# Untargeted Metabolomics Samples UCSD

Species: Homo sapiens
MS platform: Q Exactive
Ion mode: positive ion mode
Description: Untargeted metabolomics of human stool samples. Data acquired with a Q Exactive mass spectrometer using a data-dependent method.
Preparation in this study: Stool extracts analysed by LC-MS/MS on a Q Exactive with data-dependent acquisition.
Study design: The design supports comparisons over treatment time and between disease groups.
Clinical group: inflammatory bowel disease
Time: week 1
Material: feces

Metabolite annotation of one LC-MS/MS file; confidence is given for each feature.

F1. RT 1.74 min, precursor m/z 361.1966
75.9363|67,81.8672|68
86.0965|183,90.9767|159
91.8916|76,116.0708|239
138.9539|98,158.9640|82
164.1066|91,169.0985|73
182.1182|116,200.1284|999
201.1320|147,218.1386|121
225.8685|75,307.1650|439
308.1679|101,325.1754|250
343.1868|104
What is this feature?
C16H29N2O7+; most likely C16H28N2O7 as [M+H]+. No structure assigned. Likely class: Carboxylic acids and derivatives.
Assigned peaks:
  343.1868 C16H27N2O6+ loss of H2O
  325.1754 C16H25N2O5+ loss of 2 H2O
  307.1650 C16H23N2O4+ loss of 3 H2O
  218.1386 C10H20NO4+
  200.1284 C10H18NO3+
  182.1182 C10H16NO2+
  164.1066 C10H14NO+
  116.0708 C5H10NO2+
  86.0965 C5H12N+

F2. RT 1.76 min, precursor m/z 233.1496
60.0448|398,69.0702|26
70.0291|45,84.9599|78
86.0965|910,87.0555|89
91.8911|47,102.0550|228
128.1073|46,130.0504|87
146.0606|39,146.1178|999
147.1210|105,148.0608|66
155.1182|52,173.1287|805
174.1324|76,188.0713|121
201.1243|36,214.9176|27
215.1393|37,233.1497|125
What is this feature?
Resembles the [M+H]+ spectrum of Ser-Ile (CCC(C)C(NC(=O)C(N)CO)C(=O)O, m/z 219.1339); the precursor differs by +CH2. Likely C10H20N2O4, observed as [M+H]+. Likely change: one more CH2 (methylated form or homolog). The link is tentative.
Assigned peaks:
  233.1497 C10H21N2O4+ precursor
  215.1393 C10H19N2O3+ loss of H2O
  201.1243 C9H17N2O3+ loss of CH4O
  173.1287 C8H17N2O2+ loss of C2H4O2
  155.1182 C8H15N2O+ loss of C2H6O3
  146.1178 C7H16NO2+ loss of C3H5NO2
  130.0504 C5H8NO3+
  128.1073 C7H14NO+
  102.0550 C4H8NO2+
  87.0555 C3H7N2O+
  86.0965 C5H12N+
  69.0702 C5H9+
  60.0448 C2H6NO+

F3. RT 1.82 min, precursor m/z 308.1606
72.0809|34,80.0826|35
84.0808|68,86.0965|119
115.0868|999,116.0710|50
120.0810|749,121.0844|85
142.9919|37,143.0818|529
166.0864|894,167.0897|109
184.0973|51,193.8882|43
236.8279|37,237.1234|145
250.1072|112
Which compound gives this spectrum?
C15H22N3O4+; most likely C15H21N3O4 as [M+H]+. No structure assigned.
Assigned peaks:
  250.1072 C13H16NO4+ loss of C2H6N2
  237.1234 C12H17N2O3+ loss of C3H5NO
  184.0973 C9H14NO3+
  166.0864 C9H12NO2+
  143.0818 C6H11N2O2+
  120.0810 C8H10N+
  116.0710 C5H10NO2+
  115.0868 C5H11N2O+
  86.0965 C5H12N+
  84.0808 C5H10N+

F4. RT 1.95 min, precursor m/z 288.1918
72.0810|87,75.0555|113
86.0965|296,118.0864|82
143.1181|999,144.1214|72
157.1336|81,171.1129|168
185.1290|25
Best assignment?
C13H26N3O4+; most likely C13H25N3O4 as [M+H]+. No structure assigned.
Assigned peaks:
  171.1129 C8H15N2O2+
  157.1336 C8H17N2O+
  143.1181 C7H15N2O+
  118.0864 C5H12NO2+
  86.0965 C5H12N+
  75.0555 C2H7N2O+
  72.0810 C4H10N+
Structure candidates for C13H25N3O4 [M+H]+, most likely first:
  Gly-Ile-Val, CCC(C)C(NC(=O)CN)C(=O)NC(C(=O)O)C(C)C: 23%
  Gly-Leu-Val, CC(C)CC(NC(=O)CN)C(=O)NC(C(=O)O)C(C)C: 7%
  not listed: 70%

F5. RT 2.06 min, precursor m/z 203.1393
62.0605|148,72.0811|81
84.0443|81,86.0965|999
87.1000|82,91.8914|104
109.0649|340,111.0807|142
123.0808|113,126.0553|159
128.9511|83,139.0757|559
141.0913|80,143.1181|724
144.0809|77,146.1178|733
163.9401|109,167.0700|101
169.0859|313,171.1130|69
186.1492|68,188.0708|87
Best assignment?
Ion formula C9H19N2O3+; adduct and structure open. Likely class: Carboxylic acids and derivatives. Possibly formed in the source.
Assigned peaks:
  171.1130 C8H15N2O2+ loss of CH4O
  146.1178 C7H16NO2+ loss of C2H3NO
  143.1181 C7H15N2O+ loss of C2H4O2
  141.0913 C8H13O2+ loss of CH6N2O
  139.0757 C8H11O2+ loss of CH8N2O
  126.0553 C6H8NO2+ loss of C3H11NO
  123.0808 C8H11O+ loss of CH8N2O2
  111.0807 C7H11O+ loss of C2H8N2O2
  109.0649 C7H9O+ loss of C2H10N2O2
  86.0965 C5H12N+
  84.0443 C4H6NO+
  72.0811 C4H10N+
  62.0605 C2H8NO+

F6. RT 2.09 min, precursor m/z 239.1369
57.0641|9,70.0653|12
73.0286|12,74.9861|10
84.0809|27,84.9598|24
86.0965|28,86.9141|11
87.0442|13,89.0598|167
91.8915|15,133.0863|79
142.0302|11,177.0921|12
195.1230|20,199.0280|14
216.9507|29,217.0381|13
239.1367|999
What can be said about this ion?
C10H20N2NaO3+; most likely C10H20N2O3 as [M+Na]+. No structure assigned. Likely class: Carboxylic acids and derivatives. Another ion of the same compound would help confirm this.
Assigned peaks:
  239.1367 C10H20N2NaO3+ precursor
  133.0863 C6H13O3+
  89.0598 C4H9O2+
  87.0442 C4H7O2+
  86.0965 C5H12N+
  84.0809 C5H10N+
  73.0286 C3H5O2+
  70.0653 C4H8N+

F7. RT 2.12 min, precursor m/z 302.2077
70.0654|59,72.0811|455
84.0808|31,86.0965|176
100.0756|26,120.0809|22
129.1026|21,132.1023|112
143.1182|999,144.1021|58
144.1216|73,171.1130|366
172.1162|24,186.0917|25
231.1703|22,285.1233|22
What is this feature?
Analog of H-Leu-Ile-OH (CCC(C)C(NC(=O)C(N)CC(C)C)C(=O)O); mass difference +57.0215, +C2H3NO. That gives C14H27N3O4 ([M+H]+). The scaffold is a hypothesis.
Assigned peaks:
  143.1182 C7H15N2O+
  132.1023 C6H14NO2+
  129.1026 C6H13N2O+
  120.0809 C8H10N+
  86.0965 C5H12N+
  84.0808 C5H10N+
  72.0811 C4H10N+
  70.0654 C4H8N+

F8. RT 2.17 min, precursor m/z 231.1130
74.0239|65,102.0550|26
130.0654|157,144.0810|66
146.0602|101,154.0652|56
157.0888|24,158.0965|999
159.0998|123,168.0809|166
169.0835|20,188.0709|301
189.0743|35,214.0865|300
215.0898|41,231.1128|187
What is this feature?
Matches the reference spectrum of Tetrahydroharman-3-carboxylic acid. Formula C13H14N2O2, ion [M+H]+, structure c1cccc2[nH]c3c(c12)CC(C(=O)O)NC3C. Belongs to Alkaloids and derivatives > Harmala alkaloids.
Assigned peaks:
  231.1128 C13H15N2O2+ precursor
  214.0865 C13H12NO2+ loss of NH3
  188.0709 C11H10NO2+ loss of C2H5N
  168.0809 C12H10N+ loss of CH5NO2
  158.0965 C11H12N+ loss of C2H3NO2
  154.0652 C11H8N+ loss of C2H7NO2
  146.0602 C9H8NO+ loss of C4H7NO
  144.0810 C10H10N+ loss of C3H5NO2
  130.0654 C9H8N+ indolylmethyl (quinolinium)
  102.0550 C4H8NO2+
  74.0239 C2H4NO2+

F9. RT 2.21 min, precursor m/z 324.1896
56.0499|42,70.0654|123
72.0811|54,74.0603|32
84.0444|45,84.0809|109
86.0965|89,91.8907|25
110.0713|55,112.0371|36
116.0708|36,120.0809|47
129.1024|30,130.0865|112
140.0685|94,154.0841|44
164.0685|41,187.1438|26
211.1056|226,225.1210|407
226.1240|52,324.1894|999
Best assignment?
C14H27N3NaO4+; most likely C14H27N3O4 as [M+Na]+. No structure assigned.
Assigned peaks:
  324.1894 C14H27N3NaO4+ precursor
  225.1210 C9H18N2NaO3+ loss of C5H9NO
  211.1056 C8H16N2NaO3+
  187.1438 C9H19N2O2+
  164.0685 C7H11NNaO2+
  154.0841 C6H13NNaO2+
  140.0685 C5H11NNaO2+
  130.0865 C6H12NO2+
  129.1024 C6H13N2O+
  120.0809 C8H10N+
  116.0708 C5H10NO2+
  112.0371 C3H7NNaO2+
  110.0713 C5H8N3+
  86.0965 C5H12N+
  84.0809 C5H10N+
  84.0444 C4H6NO+
  74.0603 C3H8NO+
  72.0811 C4H10N+
  70.0654 C4H8N+
  56.0499 C3H6N+
Structure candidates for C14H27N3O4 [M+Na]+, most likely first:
  Leu-Ala-Val, CC(C)CC(N)C(=O)NC(C)C(=O)NC(C(=O)O)C(C)C: 8%
  Ile-Ala-Val, CCC(C)C(N)C(=O)NC(C)C(=O)NC(C(=O)O)C(C)C: 7%
  Ala-Leu-Val, CC(C)CC(NC(=O)C(C)N)C(=O)NC(C(=O)O)C(C)C: 6%
  Ala-Ile-Val, CCC(C)C(NC(=O)C(C)N)C(=O)NC(C(=O)O)C(C)C: 5%
  not listed: 74%

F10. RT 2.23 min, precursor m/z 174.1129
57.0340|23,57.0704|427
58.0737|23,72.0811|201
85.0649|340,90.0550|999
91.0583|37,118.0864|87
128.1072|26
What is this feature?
C8H16NO3+; most likely C8H15NO3 as [M+H]+. No structure assigned.
Assigned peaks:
  118.0864 C5H12NO2+ loss of C3H4O
  90.0550 C3H8NO2+ loss of C5H8O
  85.0649 C5H9O+ loss of C3H7NO2
  72.0811 C4H10N+
  57.0704 C4H9+
Structure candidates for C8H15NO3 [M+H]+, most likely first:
  isovalerylalanine, CC(C)CC(=O)NC(C)C(=O)O: 12%
  2-(pentanoylamino)propanoic acid, CCCCC(=O)NC(C)C(=O)O (in silico): 3%
  not listed: 85%

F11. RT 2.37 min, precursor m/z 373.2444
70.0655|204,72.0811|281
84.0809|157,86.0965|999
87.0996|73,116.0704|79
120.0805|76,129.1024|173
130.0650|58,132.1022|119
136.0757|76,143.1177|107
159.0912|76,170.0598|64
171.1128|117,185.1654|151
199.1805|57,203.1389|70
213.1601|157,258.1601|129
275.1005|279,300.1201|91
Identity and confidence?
C17H33N4O5+; most likely C17H32N4O5 as [M+H]+. No structure assigned.
Assigned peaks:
  258.1601 C15H20N3O+
  213.1601 C11H21N2O2+
  203.1389 C9H19N2O3+
  199.1805 C11H23N2O+
  185.1654 C10H21N2O+
  171.1128 C8H15N2O2+
  170.0598 C11H8NO+
  159.0912 C10H11N2+
  143.1177 C7H15N2O+
  136.0757 C8H10NO+
  132.1022 C6H14NO2+
  130.0650 C9H8N+
  129.1024 C6H13N2O+
  120.0805 C8H10N+
  116.0704 C5H10NO2+
  86.0965 C5H12N+
  84.0809 C5H10N+
  72.0811 C4H10N+
  70.0655 C4H8N+

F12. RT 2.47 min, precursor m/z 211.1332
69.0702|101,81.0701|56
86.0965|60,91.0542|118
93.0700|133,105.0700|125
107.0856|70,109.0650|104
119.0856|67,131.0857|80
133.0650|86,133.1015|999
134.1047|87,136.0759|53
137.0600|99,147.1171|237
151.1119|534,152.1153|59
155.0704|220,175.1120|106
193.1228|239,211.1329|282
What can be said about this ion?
[M+H]+ of Jasmonic acid (C12H18O3); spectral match. CCC=CCC1C(=O)CCC1CC(=O)O. (Lipids and lipid-like molecules / Fatty Acyls).
Assigned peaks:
  211.1329 C12H19O3+ precursor
  193.1228 C12H17O2+ loss of H2O
  175.1120 C12H15O+ loss of 2 H2O
  155.0704 C8H11O3+ loss of C4H8
  151.1119 C10H15O+ loss of C2H4O2
  147.1171 C11H15+ loss of CH2O2 + H2O
  137.0600 C8H9O2+ loss of C4H10O
  133.1015 C10H13+ loss of C2H6O3
  131.0857 C10H11+ loss of C2H8O3
  119.0856 C9H11+ loss of C3H8O3
  109.0650 C7H9O+
  107.0856 C8H11+
  105.0700 C8H9+
  93.0700 C7H9+
  91.0542 C7H7+
  81.0701 C6H9+
  69.0702 C5H9+

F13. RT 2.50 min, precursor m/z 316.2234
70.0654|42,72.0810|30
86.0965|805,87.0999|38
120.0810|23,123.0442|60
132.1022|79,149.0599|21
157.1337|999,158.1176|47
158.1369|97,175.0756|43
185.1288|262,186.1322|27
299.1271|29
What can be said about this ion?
C15H30N3O4+; most likely C15H29N3O4 as [M+H]+. No structure assigned.
Assigned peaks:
  185.1288 C9H17N2O2+
  158.1176 C8H16NO2+
  157.1337 C8H17N2O+
  132.1022 C6H14NO2+
  123.0442 C7H7O2+
  86.0965 C5H12N+
  70.0654 C4H8N+
Structure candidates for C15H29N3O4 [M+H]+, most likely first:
  Ala-Ile-Ile, CCC(C)C(NC(=O)C(NC(=O)C(C)N)C(C)CC)C(=O)O: 8%
  Ala-Ile-Leu, CCC(C)C(NC(=O)C(C)N)C(=O)NC(CC(C)C)C(=O)O: 6%
  Ala-Leu-Ile, CCC(C)C(NC(=O)C(CC(C)C)NC(=O)C(C)N)C(=O)O: 5%
  Ala-Leu-Leu, CC(C)CC(NC(=O)C(CC(C)C)NC(=O)C(C)N)C(=O)O: 3%
  not listed: 78%

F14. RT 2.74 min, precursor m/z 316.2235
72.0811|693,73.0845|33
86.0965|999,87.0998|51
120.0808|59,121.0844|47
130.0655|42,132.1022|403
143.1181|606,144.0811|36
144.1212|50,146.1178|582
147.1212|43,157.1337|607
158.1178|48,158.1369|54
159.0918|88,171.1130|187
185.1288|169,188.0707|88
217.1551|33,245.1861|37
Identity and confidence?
C15H30N3O4+; most likely C15H29N3O4 as [M+H]+. No structure assigned.
Assigned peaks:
  185.1288 C9H17N2O2+
  171.1130 C8H15N2O2+
  159.0918 C10H11N2+
  158.1178 C8H16NO2+
  157.1337 C8H17N2O+
  146.1178 C7H16NO2+
  143.1181 C7H15N2O+
  132.1022 C6H14NO2+
  130.0655 C9H8N+
  120.0808 C8H10N+
  86.0965 C5H12N+
  72.0811 C4H10N+

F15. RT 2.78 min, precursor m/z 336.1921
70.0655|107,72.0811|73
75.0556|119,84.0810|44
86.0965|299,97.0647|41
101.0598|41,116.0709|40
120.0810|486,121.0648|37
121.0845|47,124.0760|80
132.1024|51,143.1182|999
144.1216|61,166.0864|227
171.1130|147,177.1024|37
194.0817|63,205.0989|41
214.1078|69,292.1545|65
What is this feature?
C17H26N3O4+; most likely C17H25N3O4 as [M+H]+. No structure assigned.
Assigned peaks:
  292.1545 C16H22NO4+ loss of CH4N2
  214.1078 C10H16NO4+
  194.0817 C10H12NO3+
  171.1130 C8H15N2O2+
  166.0864 C9H12NO2+
  143.1182 C7H15N2O+
  132.1024 C6H14NO2+
  124.0760 C7H10NO+
  120.0810 C8H10N+
  116.0709 C5H10NO2+
  101.0598 C5H9O2+
  97.0647 C6H9O+
  86.0965 C5H12N+
  84.0810 C5H10N+
  75.0556 C2H7N2O+
  72.0811 C4H10N+
  70.0655 C4H8N+
Structure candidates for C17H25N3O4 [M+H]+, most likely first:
  Gly-Ile-Phe, CCC(C)C(NC(=O)CN)C(=O)NC(Cc1ccccc1)C(=O)O: 49%
  Gly-Leu-Phe, CC(C)CC(NC(=O)CN)C(=O)NC(Cc1ccccc1)C(=O)O: 25%
  not listed: 26%

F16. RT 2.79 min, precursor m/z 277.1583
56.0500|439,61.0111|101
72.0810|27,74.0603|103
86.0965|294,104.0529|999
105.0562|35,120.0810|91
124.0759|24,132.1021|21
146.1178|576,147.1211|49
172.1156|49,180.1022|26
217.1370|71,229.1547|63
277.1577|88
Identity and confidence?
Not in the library, but it fragments like Met-Leu (CSCCC(N)C(=O)NC(CC(C)C)C(=O)O) offset by +14.0157 = +CH2. Likely C12H24N2O3S, observed as [M+H]+. Most simply one more CH2 (methylated form or homolog), position undetermined. The scaffold is a hypothesis.
Assigned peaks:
  277.1577 C12H25N2O3S+ precursor
  229.1547 C11H21N2O3+ loss of CH4S
  217.1370 C10H21N2OS+ loss of C2H4O2
  172.1156 C9H18NS+
  146.1178 C7H16NO2+
  132.1021 C6H14NO2+
  120.0810 C8H10N+
  104.0529 C4H10NS+
  86.0965 C5H12N+
  74.0603 C3H8NO+
  61.0111 C2H5S+
  56.0500 C3H6N+

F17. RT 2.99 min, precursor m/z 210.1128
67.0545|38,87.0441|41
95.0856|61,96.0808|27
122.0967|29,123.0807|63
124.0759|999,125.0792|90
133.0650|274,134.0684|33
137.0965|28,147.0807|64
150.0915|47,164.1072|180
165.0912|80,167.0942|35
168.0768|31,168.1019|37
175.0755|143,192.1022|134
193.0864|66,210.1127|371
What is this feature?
C11H16NO3+; most likely C11H15NO3 as [M+H]+. No structure assigned.
Assigned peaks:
  210.1127 C11H16NO3+ precursor
  193.0864 C11H13O3+ loss of NH3
  192.1022 C11H14NO2+ loss of H2O
  175.0755 C11H11O2+ loss of H2O + NH3
  165.0912 C10H13O2+ loss of CH3NO
  164.1072 C10H14NO+ loss of CH2O2
  150.0915 C9H12NO+ loss of C2H4O2
  147.0807 C10H11O+ loss of CH5NO2
  133.0650 C9H9O+ loss of C2H7NO2
  124.0759 C7H10NO+ loss of C4H6O2
  123.0807 C8H11O+ loss of C3H5NO2
  95.0856 C7H11+
  87.0441 C4H7O2+

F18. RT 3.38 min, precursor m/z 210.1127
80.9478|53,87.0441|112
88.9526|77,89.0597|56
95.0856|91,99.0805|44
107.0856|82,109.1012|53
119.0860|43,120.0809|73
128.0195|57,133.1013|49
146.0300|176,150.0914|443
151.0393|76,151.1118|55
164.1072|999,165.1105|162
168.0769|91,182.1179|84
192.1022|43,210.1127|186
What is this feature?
C11H16NO3+; most likely C11H15NO3 as [M+H]+. No structure assigned.
Assigned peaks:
  210.1127 C11H16NO3+ precursor
  192.1022 C11H14NO2+ loss of H2O
  182.1179 C10H16NO2+ loss of CO
  164.1072 C10H14NO+ loss of CH2O2
  151.1118 C10H15O+ loss of CHNO2
  151.0393 C8H7O3+ loss of C3H9N
  150.0914 C9H12NO+ loss of C2H4O2
  133.1013 C10H13+ loss of CH3NO3
  120.0809 C8H10N+ loss of C3H6O3
  119.0860 C9H11+ loss of C2H5NO3
  109.1012 C8H13+
  107.0856 C8H11+
  99.0805 C6H11O+
  95.0856 C7H11+
  87.0441 C4H7O2+

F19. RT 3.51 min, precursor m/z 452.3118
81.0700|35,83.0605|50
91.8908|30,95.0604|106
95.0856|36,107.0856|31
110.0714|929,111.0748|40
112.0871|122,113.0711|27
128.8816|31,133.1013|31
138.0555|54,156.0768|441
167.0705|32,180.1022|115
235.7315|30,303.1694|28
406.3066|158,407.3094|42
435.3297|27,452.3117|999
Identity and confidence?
Level 3: related to FA 18:2 amide of histidine, with +H2O2 (+34.0055 Da). Likely C24H41N3O5, observed as [M+H]+. The link is tentative.
Assigned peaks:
  452.3117 C24H42N3O5+ precursor
  406.3066 C23H40N3O3+ loss of CH2O2
  156.0768 C6H10N3O2+
  112.0871 C5H10N3+
  110.0714 C5H8N3+
  95.0856 C7H11+
  95.0604 C5H7N2+
  83.0605 C4H7N2+
  81.0700 C6H9+

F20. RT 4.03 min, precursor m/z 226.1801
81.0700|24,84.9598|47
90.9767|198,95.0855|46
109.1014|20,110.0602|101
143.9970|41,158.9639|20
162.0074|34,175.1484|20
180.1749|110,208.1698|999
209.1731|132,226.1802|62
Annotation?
Ion formula C13H24NO2+; adduct and structure open.
Assigned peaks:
  226.1802 C13H24NO2+ precursor
  208.1698 C13H22NO+ loss of H2O
  180.1749 C12H22N+ loss of CH2O2
  110.0602 C6H8NO+
  95.0855 C7H11+
